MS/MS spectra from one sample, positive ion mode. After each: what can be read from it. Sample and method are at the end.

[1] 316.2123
130.0864:100 "C6H12NO2+" / 112.0758:34 "C6H10NO+" / 84.0810:27 "C5H10N+" / 316.2122:21 "C16H30NO5+ (precursor)" / 101.0599:6 "C5H9O2+" / 131.0899:2
C16H30NO5+; most likely C16H29NO5 as [M+H]+. No structure assigned. Estimated probability 0.73. RT = 2.8 min

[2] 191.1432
191.1431:100 "C13H19O+ (precursor)" / 107.0856:67 "C8H11+" / 173.1327:46 "C13H17+" / 163.1482:40 "C12H19+" / 121.1012:32 "C9H13+" / 93.0700:31 "C7H9+" / 119.0857:19 "C9H11+" / 145.1014:18 "C11H13+" / 131.0855:17 "C10H11+" / 95.0857:17 "C7H11+"
81.0702:15 "C6H9+" / 135.1171:15 "C10H15+" / 133.1011:13 "C10H13+" / 147.1172:11 "C11H15+" / 105.0699:10 "C8H9+" / 79.0545:8 "C6H7+" / 149.0966:7 "C10H13O+" / 149.1328:7 "C11H17+" / 135.0803:6 "C9H11O+" / 173.0709:6
91.0542:6 "C7H7+" / 83.0495:6 "C5H7O+" / 69.0702:5 "C5H9+" / 121.0647:5 "C8H9O+" / 67.0545:5 "C5H7+" / 97.0652:4 "C6H9O+" / 158.1092:4 / 85.0647:4 / 167.9760:4 / 109.1020:3 "C8H13+"
57.0340:3 "C3H5O+" / 168.0534:3 / 56.9653:3 / 79.9401:2
Level 3: related to the [M+H-H2O]+ ion of 3-(2-methylpropyl)-3a,4,5,6-tetrahydro-2-benzofuran-1(3h)-one, CC(C)CC1OC(=O)C2=CCCCC21, with +CH2 (+14.0157 Da). Ion formula C13H19O+. Reads as one more CH2 (methylated form or homolog). The scaffold is a hypothesis. RT = 2.9 min

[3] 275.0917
229.0862:100 "C14H13O3+" / 86.0603:38 / 135.0440:33 "C8H7O2+" / 119.0493:25 "C8H7O+" / 215.0700:23 "C13H11O3+" / 107.0494:22 "C7H7O+" / 257.0815:19 "C15H13O4+" / 211.0761:12 "C14H11O2+" / 183.0813:11 "C13H11O+" / 230.0902:10
91.0543:8 "C7H7+" / 145.0650:6 "C10H9O+" / 141.0696:4 / 98.0822:4 / 136.9458:4 / 63.0647:3 / 64.9485:3
C15H15O5+; most likely C15H14O5 as [M+H]+. No structure assigned. Estimated probability 0.99. RT = 2.9 min

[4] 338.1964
338.1967:100 "C18H28NO5+ (precursor)" / 220.1337:31 "C13H18NO2+" / 55.0548:17 "C4H7+" / 238.1454:13 / 101.0597:11 "C5H9O2+" / 65.8962:5
Composition C18H28NO5+; not identified further. Estimated probability 0.99. RT = 3.0 min.
Possible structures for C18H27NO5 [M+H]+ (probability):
  Neosarranicine, CC=C(C)C(=O)OC1CCN2CCC(COC(=O)C(=CC)CO)C12 11%
  3,6-tigloyloxy-7-hydroxytropane, CC=C(C)C(=O)OC1CC2C(O)C(OC(=O)C(C)=CC)C(C1)N2C 6%
  something else 83%

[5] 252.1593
252.1597:100 "C14H22NO3+ (precursor)" / 206.1545:56 "C13H20NO+" / 234.1491:39 "C14H20NO2+" / 229.0735:6 / 171.8357:5 / 131.0665:5 / 64.9918:4
Tentative composition C14H22NO3+. Estimated probability 0.89. RT = 3.0 min

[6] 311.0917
247.0758:100 "C17H11O2+" / 265.0864:65 "C17H13O3+" / 293.0820:25 "C18H13O4+" / 107.0494:23 "C7H7O+" / 267.1564:14 / 311.0933:11 "C18H15O5+ (precursor)" / 237.0905:10 "C16H13O2+" / 123.0425:8 / 249.0885:7 / 248.0812:7
292.1548:7 / 221.0963:6 "C16H13O+" / 195.9137:6 / 187.8866:5 / 145.0652:5 "C10H9O+" / 156.1172:5
Composition C18H15O5+; not identified further. Estimated probability 1.00. RT = 3.1 min

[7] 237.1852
95.0856:100 "C7H11+" / 109.1014:76 "C8H13+" / 237.1853:56 "C15H25O2+ (precursor)" / 121.1014:42 "C9H13+" / 81.0701:38 "C6H9+" / 177.1640:27 "C13H21+" / 123.1170:25 "C9H15+" / 107.0857:22 "C8H11+" / 137.1329:17 "C10H17+" / 69.0702:15 "C5H9+"
219.1745:13 "C15H23O+" / 163.1122:13 "C11H15O+" / 93.0701:12 "C7H9+" / 123.0438:12 "C7H7O2+" / 177.1290:8 / 109.0649:8 "C7H9O+" / 67.0546:8 "C5H7+" / 83.0859:8 "C6H11+" / 233.1986:8 / 201.1636:7 "C15H21+"
135.1172:7 "C10H15+" / 55.0547:7 "C4H7+" / 159.1179:6 "C12H15+" / 73.8798:6 / 61.0671:5
C15H25O2+; most likely C15H24O2 as [M+H]+. No structure assigned. Estimated probability 0.85. RT = 3.1 min

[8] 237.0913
237.0908:100 "C16H13O2+ (precursor)" / 219.0811:76 "C16H11O+" / 191.0856:24 "C15H11+" / 209.0965:14 "C15H13O+" / 182.0414:13 / 173.0358:10 / 143.0490:9 "C10H7O+" / 181.1008:9 "C14H13+" / 220.0844:9 / 229.0751:8
135.0808:8 / 81.0702:8 / 144.0573:7 / 218.1548:7 / 71.0487:6 "C4H7O+" / 218.0733:6 / 95.0499:6 "C6H7O+" / 194.0716:6 / 107.0501:6 "C7H7O+" / 159.1175:6
195.0785:6 / 101.0784:6 / 218.1312:5
C16H13O2+; most likely C16H12O2 as [M+H]+. No structure assigned. Class: Naphthalenes. Estimated probability 0.97. RT = 3.2 min.
Possible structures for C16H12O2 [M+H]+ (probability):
  4-(4-hydroxyphenyl)naphthalen-1-ol, Oc1ccc(-c2ccc(O)c3ccccc23)cc1 15%
  something else 85%

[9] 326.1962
326.1972:100 "C17H28NO5+ (precursor)" / 290.1754:70 "C17H24NO3+" / 308.1861:57 "C17H26NO4+" / 208.1333:51 "C12H18NO2+" / 110.0602:33 "C6H8NO+" / 272.1650:32 "C17H22NO2+" / 100.0757:28 "C5H10NO+" / 192.1026:24 "C11H14NO2+" / 280.1913:18 "C16H26NO3+" / 190.1230:16 "C12H16NO+"
191.1073:15 "C12H15O2+" / 262.1805:14 "C16H24NO2+" / 101.0601:12 "C5H9O2+" / 244.1686:9 / 173.0962:8 "C12H13O+" / 93.0700:8 "C7H9+" / 180.1023:8 "C10H14NO2+" / 55.0548:8 "C4H7+" / 309.1877:7 / 83.0494:7 "C5H7O+"
98.0601:7 "C5H8NO+" / 163.1120:6 "C11H15O+" / 164.1071:6 "C10H14NO+" / 95.0491:6 "C6H7O+" / 84.0446:6 "C4H6NO+" / 176.1073:6 "C11H14NO+" / 308.0201:6 / 145.1010:6 "C11H13+" / 133.0652:5 "C9H9O+" / 264.1965:5 "C16H26NO2+"
123.0421:5 / 67.0547:4 "C5H7+"
Composition C17H28NO5+; not identified further. Estimated probability 0.99. RT = 3.4 min

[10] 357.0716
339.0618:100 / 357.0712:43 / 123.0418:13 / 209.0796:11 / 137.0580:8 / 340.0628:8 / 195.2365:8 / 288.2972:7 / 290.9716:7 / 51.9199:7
No confident match or formula. RT = 3.4 min

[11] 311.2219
125.0962:100 "C8H13O+" / 275.2012:28 "C18H27O2+" / 293.2109:22 "C18H29O3+" / 107.0854:16 "C8H11+" / 111.0806:14 "C7H11O+" / 83.0858:13 "C6H11+" / 93.0701:13 "C7H9+" / 121.1013:13 "C9H13+" / 81.0701:12 "C6H9+" / 55.0184:12 "C3H3O+"
97.0650:11 "C6H9O+" / 95.0856:10 "C7H11+" / 311.2213:10 "C18H31O4+ (precursor)" / 79.0543:10 "C6H7+" / 99.0806:9 "C6H11O+" / 133.1011:9 "C10H13+" / 109.1011:8 "C8H13+" / 149.0964:8 "C10H13O+" / 105.0699:7 "C8H9+" / 69.0703:7 "C5H9+"
119.0858:7 "C9H11+" / 123.0435:7 "C7H7O2+" / 55.0548:6 "C4H7+" / 159.1173:6 "C12H15+" / 163.1115:6 "C11H15O+" / 257.1891:5 / 126.1001:5 / 83.0493:5 "C5H7O+" / 147.1165:5 "C11H15+" / 67.0546:5 "C5H7+"
95.0494:4 "C6H7O+" / 123.0810:4 "C8H11O+" / 57.0341:4 "C3H5O+" / 113.0601:4 "C6H9O2+" / 139.1118:4 / 185.1329:4
Composition C18H31O4+; not identified further. Estimated probability 1.00. RT = 3.6 min

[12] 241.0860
147.0442:100 "C9H7O2+" / 241.0868:98 "C15H13O3+ (precursor)" / 199.0756:74 "C13H11O2+" / 119.0492:37 "C8H7O+" / 213.0912:36 "C14H13O2+" / 195.0806:13 "C14H11O+" / 107.0491:6 "C7H7O+" / 223.0766:5 "C15H11O2+" / 148.0477:5 / 185.0486:4
200.0805:3 / 91.0544:3 / 185.0964:3 / 167.0860:2 / 163.1136:2
C15H13O3+; most likely C15H12O3 as [M+H]+. No structure assigned. Estimated probability 0.79. RT = 3.6 min.
Possible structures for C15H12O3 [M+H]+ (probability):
  2,3-bis(4-hydroxyphenyl)prop-2-enal, O=CC(=Cc1ccc(O)cc1)c1ccc(O)cc1 6%
  3,3-bis(4-hydroxyphenyl)prop-2-enal, O=CC=C(c1ccc(O)cc1)c1ccc(O)cc1 3%
  3-(4-hydroxyphenyl)-1H-isochromen-7-ol, Oc1ccc(C2=Cc3ccc(O)cc3CO2)cc1 3%
  something else 88%

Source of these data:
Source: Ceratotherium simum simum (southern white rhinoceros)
Mass spectrometer: Q Exactive
Preparation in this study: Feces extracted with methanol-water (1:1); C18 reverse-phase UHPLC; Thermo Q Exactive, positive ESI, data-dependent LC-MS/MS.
This injection: latitude and longitude as deposited: 32.88 N, 117.23 W; setting: zoo; extract: methanol-water (1:1); health: healthy; sex: female; method: C18 reverse phase, positive ESI, Q Exactive; material: feces
Project: SD Zoo - Rhino fecal samples 2019
Accession: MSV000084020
